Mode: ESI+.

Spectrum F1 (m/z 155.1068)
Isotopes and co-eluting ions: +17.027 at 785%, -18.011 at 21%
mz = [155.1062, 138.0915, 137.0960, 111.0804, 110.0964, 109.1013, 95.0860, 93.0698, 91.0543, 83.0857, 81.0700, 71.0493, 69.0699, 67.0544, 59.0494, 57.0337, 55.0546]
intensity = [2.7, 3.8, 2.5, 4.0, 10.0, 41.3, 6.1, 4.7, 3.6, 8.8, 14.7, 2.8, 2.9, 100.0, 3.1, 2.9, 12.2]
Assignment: Composition C9H15O2+; not identified further. Estimated probability 1.00. It comes off at 69 s. Energy setting: 30.
Fragment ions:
m/z 55.0546 C4H7+
m/z 67.0544 C5H7+ (C4H8O2 lost)
m/z 81.0700 C6H9+ (C3H6O2 lost)
m/z 83.0857 C6H11+ (C3H4O2 lost)
m/z 93.0698 C7H9+ (C2H6O2 lost)
m/z 95.0860 C7H11+ (C2H4O2 lost)
m/z 109.1013 C8H13+ (CH2O2 lost)
m/z 111.0804 C7H11O+ (C2H4O lost)
m/z 155.1062 precursor

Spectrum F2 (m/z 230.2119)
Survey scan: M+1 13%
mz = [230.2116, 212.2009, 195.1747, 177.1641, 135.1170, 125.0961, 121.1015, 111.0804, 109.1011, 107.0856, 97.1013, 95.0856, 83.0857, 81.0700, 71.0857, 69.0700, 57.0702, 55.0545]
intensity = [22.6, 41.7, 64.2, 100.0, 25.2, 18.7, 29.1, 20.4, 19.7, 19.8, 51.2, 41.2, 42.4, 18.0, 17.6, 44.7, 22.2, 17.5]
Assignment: Ion C13H28NO2+, likely [M+H]+ of C13H27NO2; structure open. Likely class: Fatty Acyls. Estimated probability 0.81. It comes off at 69 s. Energy setting: 30.
Fragment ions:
m/z 55.0545 C4H7+
m/z 57.0702 C4H9+
m/z 69.0700 C5H9+
m/z 71.0857 C5H11+
m/z 81.0700 C6H9+
m/z 83.0857 C6H11+
m/z 95.0856 C7H11+
m/z 97.1013 C7H13+
m/z 107.0856 C8H11+
m/z 109.1011 C8H13+
m/z 111.0804 C7H11O+
m/z 121.1015 C9H13+
m/z 125.0961 C8H13O+
m/z 135.1170 C10H15+ (C3H13NO2 lost)
m/z 177.1641 C13H21+ (2 H2O + NH3 lost)
m/z 195.1747 C13H23O+ (H2O + NH3 lost)
m/z 212.2009 C13H26NO+ (H2O lost)
m/z 230.2116 precursor
Candidates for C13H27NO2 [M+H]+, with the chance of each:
NC(=O)CCCCCCCCCCCCO (in silico) (0.07)
13-amino-tridecanoic acid, NCCCCCCCCCCCCC(=O)O (0.05)
12-aminotridecanoic acid, CC(N)CCCCCCCCCCC(=O)O (0.05)
other (0.83)

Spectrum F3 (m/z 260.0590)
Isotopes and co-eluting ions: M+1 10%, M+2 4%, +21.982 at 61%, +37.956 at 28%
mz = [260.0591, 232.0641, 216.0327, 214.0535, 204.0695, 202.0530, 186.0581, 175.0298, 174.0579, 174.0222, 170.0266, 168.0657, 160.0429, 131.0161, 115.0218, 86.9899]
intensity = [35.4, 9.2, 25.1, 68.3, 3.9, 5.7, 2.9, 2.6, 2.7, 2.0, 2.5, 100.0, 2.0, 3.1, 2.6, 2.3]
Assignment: Composition C10H14NO5S+; not identified further. Likely class: Carboxylic acids and derivatives. Estimated probability 0.98. It comes off at 70 s. Energy setting: 30.
Fragment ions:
m/z 168.0657 C8H10NO3+ (C2H4O2S lost)
m/z 202.0530 C8H12NO3S+ (C2H2O2 lost)
m/z 214.0535 C9H12NO3S+ (CH2O2 lost)
m/z 216.0327 C8H10NO4S+ (C2H4O lost)
m/z 232.0641 C9H14NO4S+ (CO lost)
m/z 260.0591 precursor

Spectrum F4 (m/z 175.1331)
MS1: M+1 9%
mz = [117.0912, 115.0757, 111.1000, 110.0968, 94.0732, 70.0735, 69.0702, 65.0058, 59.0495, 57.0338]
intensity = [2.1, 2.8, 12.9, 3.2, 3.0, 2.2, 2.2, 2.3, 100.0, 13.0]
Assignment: Ion C9H19O3+, likely [M+H]+ of C9H18O3; structure open. Estimated probability 0.93. It comes off at 70 s. Energy setting: 30.
Fragment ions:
m/z 57.0338 C3H5O+
m/z 59.0495 C3H7O+
Candidates, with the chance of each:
2,4,6-Triethyl-1,3,5-trioxane, CCC1OC(CC)OC(CC)O1 as [M+H]+ (0.30)
2,5,8-trimethyl-1,4,7-trioxonane, CC1COC(C)COC(C)CO1 as [M+H]+ (0.05)
2-[2-(2-hydroxypropoxy)propoxy]propan-1-ol, CC(O)COC(C)COC(C)CO as [M+H-H2O]+ (0.04)
2,5,9-trimethyl-1,4,7-trioxonane, CC1COCC(C)OC(C)CO1 as [M+H]+ (0.03)
2-(2-prop-1-enoxypropoxy)propan-1-ol, CC=COC(C)COC(C)CO as [M+H]+ (0.03)
other (0.55)

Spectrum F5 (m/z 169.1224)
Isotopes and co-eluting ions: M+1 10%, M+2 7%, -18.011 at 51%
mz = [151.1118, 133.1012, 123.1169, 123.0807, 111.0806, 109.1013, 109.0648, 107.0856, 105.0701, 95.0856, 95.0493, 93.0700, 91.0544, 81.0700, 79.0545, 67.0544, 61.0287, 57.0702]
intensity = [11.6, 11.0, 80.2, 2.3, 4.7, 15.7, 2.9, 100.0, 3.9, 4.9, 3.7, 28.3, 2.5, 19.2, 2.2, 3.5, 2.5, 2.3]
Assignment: Composition C10H17O2+; not identified further. Estimated probability 1.00. It comes off at 72 s. Energy setting: 30.
Fragment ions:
m/z 81.0700 C6H9+ (C4H8O2 lost)
m/z 93.0700 C7H9+ (C3H8O2 lost)
m/z 95.0856 C7H11+ (C3H6O2 lost)
m/z 107.0856 C8H11+ (C2H6O2 lost)
m/z 109.1013 C8H13+ (C2H4O2 lost)
m/z 111.0806 C7H11O+ (C3H6O lost)
m/z 123.1169 C9H15+ (CH2O2 lost)
m/z 133.1012 C10H13+ (2 H2O lost)
m/z 151.1118 C10H15O+ (H2O lost)

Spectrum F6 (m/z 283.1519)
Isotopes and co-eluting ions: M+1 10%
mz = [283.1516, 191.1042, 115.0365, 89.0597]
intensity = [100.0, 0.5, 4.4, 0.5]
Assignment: Ion C13H24NaO5+, likely [M+Na]+ of C13H24O5; structure open. Estimated probability 0.97. It comes off at 73 s. Energy setting: 30.
Fragment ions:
m/z 89.0597 C4H9O2+
m/z 115.0365 C3H8NaO3+
m/z 191.1042 C10H16NaO2+ (C3H8O3 lost)
m/z 283.1516 precursor

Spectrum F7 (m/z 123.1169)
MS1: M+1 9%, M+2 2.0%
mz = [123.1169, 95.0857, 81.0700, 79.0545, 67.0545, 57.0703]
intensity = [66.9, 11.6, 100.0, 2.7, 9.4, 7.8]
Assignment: Composition C9H15+; not identified further. Estimated probability 1.00. It comes off at 73 s. Energy setting: 30.
Fragment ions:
m/z 57.0703 C4H9+ (C5H6 lost)
m/z 67.0545 C5H7+ (C4H8 lost)
m/z 81.0700 C6H9+ (C3H6 lost)
m/z 95.0857 C7H11+ (C2H4 lost)
m/z 123.1169 precursor

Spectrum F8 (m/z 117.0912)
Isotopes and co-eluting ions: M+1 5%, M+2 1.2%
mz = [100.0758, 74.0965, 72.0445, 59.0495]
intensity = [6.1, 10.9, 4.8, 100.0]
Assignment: Composition C6H13O2+; not identified further. Estimated probability 1.00. It comes off at 76 s. Energy setting: 30.
Fragment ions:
m/z 59.0495 C3H7O+ (C3H6O lost)

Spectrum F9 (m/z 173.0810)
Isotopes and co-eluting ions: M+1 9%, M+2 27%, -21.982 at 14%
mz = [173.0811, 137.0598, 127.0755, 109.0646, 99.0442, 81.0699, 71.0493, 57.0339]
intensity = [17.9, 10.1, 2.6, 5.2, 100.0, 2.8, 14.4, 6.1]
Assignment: Composition C8H13O4+; not identified further. Estimated probability 1.00. It comes off at 78 s. Energy setting: 30.
Fragment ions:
m/z 57.0339 C3H5O+
m/z 71.0493 C4H7O+
m/z 99.0442 C5H7O2+ (C3H6O2 lost)
m/z 109.0646 C7H9O+ (CH2O2 + H2O lost)
m/z 137.0598 C8H9O2+ (2 H2O lost)
m/z 173.0811 precursor

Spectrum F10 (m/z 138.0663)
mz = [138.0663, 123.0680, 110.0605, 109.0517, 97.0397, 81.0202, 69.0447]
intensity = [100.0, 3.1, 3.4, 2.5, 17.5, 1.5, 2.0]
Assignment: Composition C6H8N3O+; not identified further. Estimated probability 1.00. It comes off at 79 s. Energy setting: 30.
Fragment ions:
m/z 69.0447 C3H5N2+ (C3H3NO lost)
m/z 97.0397 C4H5N2O+ (C2H3N lost)
m/z 138.0663 precursor

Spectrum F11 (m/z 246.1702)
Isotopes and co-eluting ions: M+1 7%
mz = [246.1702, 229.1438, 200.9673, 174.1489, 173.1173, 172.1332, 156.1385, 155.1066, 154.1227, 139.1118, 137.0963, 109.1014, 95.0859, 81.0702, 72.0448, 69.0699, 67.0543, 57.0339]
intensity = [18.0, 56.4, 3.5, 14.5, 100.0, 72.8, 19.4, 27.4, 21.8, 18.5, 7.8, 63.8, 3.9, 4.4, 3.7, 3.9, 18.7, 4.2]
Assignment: Composition C12H24NO4+; not identified further. Estimated probability 1.00. It comes off at 80 s. Energy setting: 30.
Fragment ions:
m/z 57.0339 C3H5O+
m/z 67.0543 C5H7+
m/z 81.0702 C6H9+
m/z 109.1014 C8H13+
m/z 137.0963 C9H13O+
m/z 139.1118 C9H15O+
m/z 154.1227 C9H16NO+ (C3H8O3 lost)
m/z 155.1066 C9H15O2+ (C3H9NO2 lost)
m/z 156.1385 C9H18NO+ (C3H6O3 lost)
m/z 172.1332 C9H18NO2+ (C3H6O2 lost)
m/z 173.1173 C9H17O3+ (C3H7NO lost)
m/z 174.1489 C9H20NO2+ (C3H4O2 lost)
m/z 229.1438 C12H21O4+ (NH3 lost)
m/z 246.1702 precursor

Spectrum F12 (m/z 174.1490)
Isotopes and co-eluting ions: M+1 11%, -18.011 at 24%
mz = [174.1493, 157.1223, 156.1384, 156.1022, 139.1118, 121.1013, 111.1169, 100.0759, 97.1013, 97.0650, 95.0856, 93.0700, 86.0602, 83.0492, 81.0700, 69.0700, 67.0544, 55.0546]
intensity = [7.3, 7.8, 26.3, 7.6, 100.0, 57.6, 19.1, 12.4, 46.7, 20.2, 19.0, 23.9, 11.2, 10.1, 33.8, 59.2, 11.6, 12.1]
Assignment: Composition C9H20NO2+; not identified further. Likely class: Fatty Acyls. Estimated probability 1.00. It comes off at 80 s. Energy setting: 30.
Fragment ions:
m/z 55.0546 C4H7+
m/z 67.0544 C5H7+
m/z 69.0700 C5H9+
m/z 81.0700 C6H9+ (C3H11NO2 lost)
m/z 83.0492 C5H7O+ (C4H13NO lost)
m/z 86.0602 C4H8NO+ (C5H12O lost)
m/z 93.0700 C7H9+ (C2H11NO2 lost)
m/z 95.0856 C7H11+ (C2H9NO2 lost)
m/z 97.0650 C6H9O+ (C3H11NO lost)
m/z 97.1013 C7H13+ (C2H7NO2 lost)
m/z 100.0759 C5H10NO+ (C4H10O lost)
m/z 111.1169 C8H15+ (CH5NO2 lost)
m/z 121.1013 C9H13+ (2 H2O + NH3 lost)
m/z 139.1118 C9H15O+ (H2O + NH3 lost)
m/z 156.1384 C9H18NO+ (H2O lost)
m/z 157.1223 C9H17O2+ (NH3 lost)
m/z 174.1493 precursor

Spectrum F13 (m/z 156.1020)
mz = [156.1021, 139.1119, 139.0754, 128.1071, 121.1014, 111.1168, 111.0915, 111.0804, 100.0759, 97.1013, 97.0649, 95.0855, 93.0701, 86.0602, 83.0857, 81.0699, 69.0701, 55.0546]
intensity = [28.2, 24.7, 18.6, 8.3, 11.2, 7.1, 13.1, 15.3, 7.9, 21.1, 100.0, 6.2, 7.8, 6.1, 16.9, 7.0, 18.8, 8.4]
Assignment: Composition C8H14NO2+; not identified further. Estimated probability 1.00. It comes off at 80 s. Energy setting: 30.
Fragment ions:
m/z 55.0546 C4H7+
m/z 69.0701 C5H9+ (C3H5NO2 lost)
m/z 81.0699 C6H9+ (C2H5NO2 lost)
m/z 83.0857 C6H11+ (C2H3NO2 lost)
m/z 86.0602 C4H8NO+ (C4H6O lost)
m/z 93.0701 C7H9+ (CH5NO2 lost)
m/z 95.0855 C7H11+ (CH3NO2 lost)
m/z 97.0649 C6H9O+ (C2H5NO lost)
m/z 97.1013 C7H13+ (CHNO2 lost)
m/z 100.0759 C5H10NO+ (C3H4O lost)
m/z 111.0804 C7H11O+ (CH3NO lost)
m/z 128.1071 C7H14NO+ (CO lost)
m/z 139.0754 C8H11O2+ (NH3 lost)
m/z 156.1021 precursor

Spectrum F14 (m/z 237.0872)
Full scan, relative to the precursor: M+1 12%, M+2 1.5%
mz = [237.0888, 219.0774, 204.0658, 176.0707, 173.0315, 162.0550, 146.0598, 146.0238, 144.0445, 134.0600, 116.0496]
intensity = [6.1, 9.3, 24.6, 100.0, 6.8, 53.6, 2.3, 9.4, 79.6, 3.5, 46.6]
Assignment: Ion C11H13N2O4+, likely [M+H]+ of C11H12N2O4; structure open. Estimated probability 0.98. It comes off at 81 s. Energy setting: 30.
Fragment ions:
m/z 116.0496 C8H6N+
m/z 144.0445 C9H6NO+ (C2H7NO3 lost)
m/z 162.0550 C9H8NO2+ (C2H5NO2 lost)
m/z 176.0707 C10H10NO2+ (CH3NO2 lost)
m/z 219.0774 C11H11N2O3+ (H2O lost)
m/z 237.0888 precursor
Candidates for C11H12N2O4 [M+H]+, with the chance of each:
2-[(3S)-2,3-dihydroxy-4-methoxyindol-3-yl]acetamide, COc1cccc2c1C(O)(CC(N)=O)C(O)=N2 (0.18)
CON1C(=O)C(O)(CC(N)=O)c2ccccc21 (in silico) (0.06)
other (0.76)

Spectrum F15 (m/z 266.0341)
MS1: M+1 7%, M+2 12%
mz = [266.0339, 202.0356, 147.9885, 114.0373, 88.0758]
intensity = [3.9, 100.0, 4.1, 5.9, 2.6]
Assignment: No confident match or formula. It comes off at 83 s. Energy setting: 30.

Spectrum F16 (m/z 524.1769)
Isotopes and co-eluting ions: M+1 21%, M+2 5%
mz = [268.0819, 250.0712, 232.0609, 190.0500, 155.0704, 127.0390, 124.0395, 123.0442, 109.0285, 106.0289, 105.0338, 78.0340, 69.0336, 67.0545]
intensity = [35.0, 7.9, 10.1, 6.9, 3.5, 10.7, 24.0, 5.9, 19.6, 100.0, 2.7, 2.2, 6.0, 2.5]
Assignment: Composition C24H30NO12+; not identified further. Likely class: Organooxygen compounds. Estimated probability 0.99. It comes off at 84 s. Energy setting: 30.
Fragment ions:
m/z 69.0336 C4H5O+
m/z 106.0289 C6H4NO+
m/z 109.0285 C6H5O2+
m/z 123.0442 C7H7O2+
m/z 124.0395 C6H6NO2+
m/z 127.0390 C6H7O3+
m/z 190.0500 C10H8NO3+
m/z 232.0609 C12H10NO4+
m/z 250.0712 C12H12NO5+
m/z 268.0819 C12H14NO6+

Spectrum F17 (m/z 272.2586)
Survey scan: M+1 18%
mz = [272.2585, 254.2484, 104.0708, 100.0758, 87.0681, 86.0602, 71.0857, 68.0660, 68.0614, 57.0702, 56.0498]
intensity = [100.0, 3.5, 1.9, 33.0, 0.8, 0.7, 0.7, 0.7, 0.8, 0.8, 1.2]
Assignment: Ion C16H34NO2+, likely [M+H]+ of C16H33NO2; structure open. Estimated probability 0.96. It comes off at 92 s. Energy setting: 30.
Fragment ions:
m/z 100.0758 C5H10NO+
m/z 104.0708 C4H10NO2+
m/z 254.2484 C16H32NO+ (H2O lost)
m/z 272.2585 precursor
Candidates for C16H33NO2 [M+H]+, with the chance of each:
4-dodecyl-4-oxidomorpholin-4-ium, CCCCCCCCCCCC[N+]1([O-])CCOCC1 (0.23)
other (0.77)

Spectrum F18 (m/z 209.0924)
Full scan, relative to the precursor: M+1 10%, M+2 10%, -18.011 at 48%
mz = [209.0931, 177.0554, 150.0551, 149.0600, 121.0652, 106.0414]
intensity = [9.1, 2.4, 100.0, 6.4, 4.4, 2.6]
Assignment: Tentative composition C10H13N2O3+. Estimated probability 0.65. It comes off at 93 s. Energy setting: 30.
Fragment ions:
m/z 121.0652 C8H9O+ (C2H4N2O2 lost)
m/z 149.0600 C9H9O2+ (CH4N2O lost)
m/z 150.0551 C8H8NO2+ (C2H5NO lost)
m/z 209.0931 precursor

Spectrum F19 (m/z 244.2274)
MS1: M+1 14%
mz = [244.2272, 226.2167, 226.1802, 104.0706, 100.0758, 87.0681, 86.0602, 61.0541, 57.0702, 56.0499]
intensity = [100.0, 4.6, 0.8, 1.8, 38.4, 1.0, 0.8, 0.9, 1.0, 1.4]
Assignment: Ion C14H30NO2+, likely [M+H]+ of C14H29NO2; structure open. Estimated probability 0.95. It comes off at 98 s. Energy setting: 30.
Fragment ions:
m/z 100.0758 C5H10NO+
m/z 104.0706 C4H10NO2+
m/z 226.2167 C14H28NO+ (H2O lost)
m/z 244.2272 precursor

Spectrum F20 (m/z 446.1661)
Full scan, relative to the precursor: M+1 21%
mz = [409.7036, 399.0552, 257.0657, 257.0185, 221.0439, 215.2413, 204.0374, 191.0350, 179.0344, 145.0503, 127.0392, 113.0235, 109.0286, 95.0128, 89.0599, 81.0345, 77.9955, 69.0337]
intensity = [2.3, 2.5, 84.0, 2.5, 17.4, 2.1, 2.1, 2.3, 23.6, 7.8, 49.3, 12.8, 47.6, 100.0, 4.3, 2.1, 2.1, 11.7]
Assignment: Ion C19H28NO11+, likely [M+NH4]+ of C19H24O11; structure open. Estimated probability 0.98. It comes off at 107 s. Energy setting: 30.
Fragment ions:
m/z 69.0337 C4H5O+
m/z 89.0599 C4H9O2+
m/z 95.0128 C5H3O2+
m/z 109.0286 C6H5O2+
m/z 113.0235 C5H5O3+
m/z 127.0392 C6H7O3+
m/z 145.0503 C6H9O4+
m/z 179.0344 C9H7O4+
m/z 221.0439 C11H9O5+
m/z 257.0657 C11H13O7+

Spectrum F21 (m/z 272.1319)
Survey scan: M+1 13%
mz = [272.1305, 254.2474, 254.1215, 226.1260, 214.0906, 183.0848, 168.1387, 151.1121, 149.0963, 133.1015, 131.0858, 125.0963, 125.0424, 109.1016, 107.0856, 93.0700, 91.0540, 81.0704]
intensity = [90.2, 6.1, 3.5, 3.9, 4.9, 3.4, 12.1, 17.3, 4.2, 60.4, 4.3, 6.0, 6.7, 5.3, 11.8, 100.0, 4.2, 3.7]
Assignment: Tentative composition C13H22NO3S+. Estimated probability 0.78. It comes off at 110 s. Energy setting: 30.
Fragment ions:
m/z 91.0540 C7H7+
m/z 93.0700 C7H9+
m/z 107.0856 C8H11+
m/z 109.1016 C8H13+
m/z 125.0424 C7H9S+
m/z 125.0963 C8H13O+
m/z 131.0858 C10H11+
m/z 133.1015 C10H13+
m/z 149.0963 C10H13O+
m/z 151.1121 C10H15O+
m/z 168.1387 C10H18NO+
m/z 214.0906 C10H16NO2S+ (C3H6O lost)
m/z 272.1305 precursor

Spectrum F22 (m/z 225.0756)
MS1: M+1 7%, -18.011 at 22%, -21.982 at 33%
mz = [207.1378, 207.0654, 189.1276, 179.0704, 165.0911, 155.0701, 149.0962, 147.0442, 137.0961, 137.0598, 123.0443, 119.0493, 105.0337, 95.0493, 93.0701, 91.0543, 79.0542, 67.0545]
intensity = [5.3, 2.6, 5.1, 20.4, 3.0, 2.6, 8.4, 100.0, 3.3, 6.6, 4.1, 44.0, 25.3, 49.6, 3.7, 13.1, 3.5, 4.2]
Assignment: Ion C11H13O5+, likely [M+H]+ of C11H12O5; structure open. Estimated probability 0.80. It comes off at 121 s. Energy setting: 30.
Fragment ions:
m/z 67.0545 C5H7+
m/z 91.0543 C7H7+
m/z 95.0493 C6H7O+
m/z 105.0337 C7H5O+
m/z 119.0493 C8H7O+
m/z 123.0443 C7H7O2+
m/z 137.0598 C8H9O2+ (C3H4O3 lost)
m/z 147.0442 C9H7O2+ (C2H6O3 lost)
m/z 179.0704 C10H11O3+ (CH2O2 lost)

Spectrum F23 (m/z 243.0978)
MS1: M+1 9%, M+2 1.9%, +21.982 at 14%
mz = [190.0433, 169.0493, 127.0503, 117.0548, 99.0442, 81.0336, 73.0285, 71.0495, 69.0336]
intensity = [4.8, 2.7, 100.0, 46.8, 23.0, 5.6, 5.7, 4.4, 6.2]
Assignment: Level 2: Thymidine | C10H14N2O5 | [M+H]+ | Cc1cn(C2CC(O)C(CO)O2)c(=O)nc1O. Compound class: Pyrimidine nucleosides. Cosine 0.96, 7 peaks. It comes off at 138 s. Energy setting: 30.
Fragment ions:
m/z 69.0336 C4H5O+
m/z 71.0495 C4H7O+
m/z 73.0285 C3H5O2+
m/z 81.0336 C5H5O+
m/z 99.0442 C5H7O2+
m/z 117.0548 C5H9O3+
m/z 127.0503 C5H7N2O2+

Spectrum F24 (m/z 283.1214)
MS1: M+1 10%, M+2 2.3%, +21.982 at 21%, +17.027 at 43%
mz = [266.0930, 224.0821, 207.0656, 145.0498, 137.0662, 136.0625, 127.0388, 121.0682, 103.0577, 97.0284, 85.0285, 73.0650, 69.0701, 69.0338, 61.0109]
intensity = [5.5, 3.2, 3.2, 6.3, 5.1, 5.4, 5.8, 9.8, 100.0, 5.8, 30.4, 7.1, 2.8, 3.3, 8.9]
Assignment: Ion C11H23O6S+, likely [M+H]+ of C11H22O6S; structure open. Estimated probability 0.99. It comes off at 140 s. Energy setting: 30.
Fragment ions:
m/z 61.0109 C2H5S+
m/z 73.0650 C4H9O+
m/z 85.0285 C4H5O2+
m/z 97.0284 C5H5O2+
m/z 103.0577 C5H11S+
m/z 121.0682 C5H13OS+
m/z 127.0388 C6H7O3+
m/z 145.0498 C6H9O4+
Candidates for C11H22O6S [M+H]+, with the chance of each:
CSCCCCOC1OC(CO)C(O)C(O)C1O (in silico) (0.12)
other (0.88)

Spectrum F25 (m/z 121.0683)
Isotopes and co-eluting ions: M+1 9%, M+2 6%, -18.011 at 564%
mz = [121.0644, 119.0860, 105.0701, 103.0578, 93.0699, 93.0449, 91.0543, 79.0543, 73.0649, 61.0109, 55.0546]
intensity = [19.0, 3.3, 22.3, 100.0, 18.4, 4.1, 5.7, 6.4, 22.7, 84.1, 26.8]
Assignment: Ion C5H13OS+, likely [M+H]+ of C5H12OS; structure open. Likely class: Organooxygen compounds. Estimated probability 1.00. It comes off at 140 s. Energy setting: 30.
Fragment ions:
m/z 55.0546 C4H7+ (CH6OS lost)
m/z 61.0109 C2H5S+ (C3H8O lost)
m/z 73.0649 C4H9O+ (CH4S lost)
m/z 103.0578 C5H11S+ (H2O lost)
Candidates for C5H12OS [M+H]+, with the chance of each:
4-methylsulanylbutan-2-ol, CSCCC(C)O (0.45)
other (0.55)

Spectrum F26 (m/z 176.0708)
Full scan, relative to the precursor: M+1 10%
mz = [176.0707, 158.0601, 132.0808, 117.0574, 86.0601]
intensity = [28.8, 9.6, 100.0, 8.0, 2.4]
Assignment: Composition C10H10NO2+; not identified further. Likely class: Indoles and derivatives. Estimated probability 1.00. It comes off at 142 s. Energy setting: 30.
Fragment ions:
m/z 132.0808 C9H10N+ (CO2 lost)
m/z 158.0601 C10H8NO+ (H2O lost)
m/z 176.0707 precursor

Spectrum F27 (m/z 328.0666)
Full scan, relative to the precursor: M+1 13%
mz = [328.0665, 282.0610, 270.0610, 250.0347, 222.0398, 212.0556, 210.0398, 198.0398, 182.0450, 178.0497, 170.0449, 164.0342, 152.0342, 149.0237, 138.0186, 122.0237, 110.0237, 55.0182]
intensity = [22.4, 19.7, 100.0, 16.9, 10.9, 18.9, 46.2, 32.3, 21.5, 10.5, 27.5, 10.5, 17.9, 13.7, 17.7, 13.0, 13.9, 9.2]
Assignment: Composition C13H14NO9+; not identified further. Estimated probability 0.98. It comes off at 144 s. Energy setting: 30.
Fragment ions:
m/z 55.0182 C3H3O+
m/z 110.0237 C5H4NO2+
m/z 122.0237 C6H4NO2+
m/z 138.0186 C6H4NO3+
m/z 149.0237 C8H5O3+
m/z 152.0342 C7H6NO3+
m/z 164.0342 C8H6NO3+
m/z 170.0449 C7H8NO4+
m/z 178.0497 C9H8NO3+
m/z 182.0450 C8H8NO4+
m/z 198.0398 C8H8NO5+
m/z 210.0398 C9H8NO5+
m/z 212.0556 C9H10NO5+
m/z 222.0398 C10H8NO5+
m/z 250.0347 C11H8NO6+ (C2H6O3 lost)
m/z 270.0610 C11H12NO7+ (C2H2O2 lost)
m/z 282.0610 C12H12NO7+ (CH2O2 lost)
m/z 328.0665 precursor

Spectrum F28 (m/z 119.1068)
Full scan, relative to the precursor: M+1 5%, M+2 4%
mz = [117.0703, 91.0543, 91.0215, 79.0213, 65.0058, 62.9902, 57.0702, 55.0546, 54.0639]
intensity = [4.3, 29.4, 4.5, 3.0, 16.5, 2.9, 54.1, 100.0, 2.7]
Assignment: Ion C6H15O2+, likely [M+H]+ of C6H14O2; structure open. Likely class: Organooxygen compounds. Estimated probability 1.00. It comes off at 148 s. Energy setting: 30.
Fragment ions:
m/z 55.0546 C4H7+ (C2H8O2 lost)
m/z 57.0702 C4H9+ (C2H6O2 lost)
Candidates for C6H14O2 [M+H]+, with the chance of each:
1,6-hexanediol, OCCCCCCO (0.35)
4-Methyl-1,2-dihydroxypentane, CC(C)CC(O)CO (0.07)
1,2-Hexanediol, CCCCC(O)CO (0.05)
other (0.53)

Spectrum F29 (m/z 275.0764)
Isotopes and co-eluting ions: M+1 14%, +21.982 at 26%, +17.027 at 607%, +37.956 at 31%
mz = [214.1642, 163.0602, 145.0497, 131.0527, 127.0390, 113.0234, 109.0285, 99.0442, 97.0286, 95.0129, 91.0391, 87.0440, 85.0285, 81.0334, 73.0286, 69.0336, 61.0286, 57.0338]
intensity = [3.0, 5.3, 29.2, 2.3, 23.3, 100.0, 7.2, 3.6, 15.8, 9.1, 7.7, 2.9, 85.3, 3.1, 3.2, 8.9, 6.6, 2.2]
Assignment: Ion C11H15O8+, likely [M+H]+ of C11H14O8; structure open. Likely class: Organooxygen compounds. Estimated probability 0.91. It comes off at 149 s. Energy setting: 30.
Fragment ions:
m/z 61.0286 C2H5O2+
m/z 69.0336 C4H5O+
m/z 85.0285 C4H5O2+
m/z 91.0391 C3H7O3+
m/z 95.0129 C5H3O2+
m/z 97.0286 C5H5O2+
m/z 109.0285 C6H5O2+
m/z 113.0234 C5H5O3+
m/z 127.0390 C6H7O3+
m/z 145.0497 C6H9O4+
m/z 163.0602 C6H11O5+
Candidates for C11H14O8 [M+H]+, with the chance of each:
Erigeroside, O=c1ccocc1OC1OC(CO)C(O)C(O)C1O (0.22)
O=C(OC1OC(CO)C(O)C(O)C1O)c1ccco1 (in silico) (0.13)
other (0.65)

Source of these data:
Organism or sample type: Arabidopsis thaliana
Acquired on: Thermo Q Exactive HF hybrid Orbitrap
Material: plant tissue
Method: HILIC amide, positive mode
Dataset: Arabidopsis Nit1 knockout metabolomics
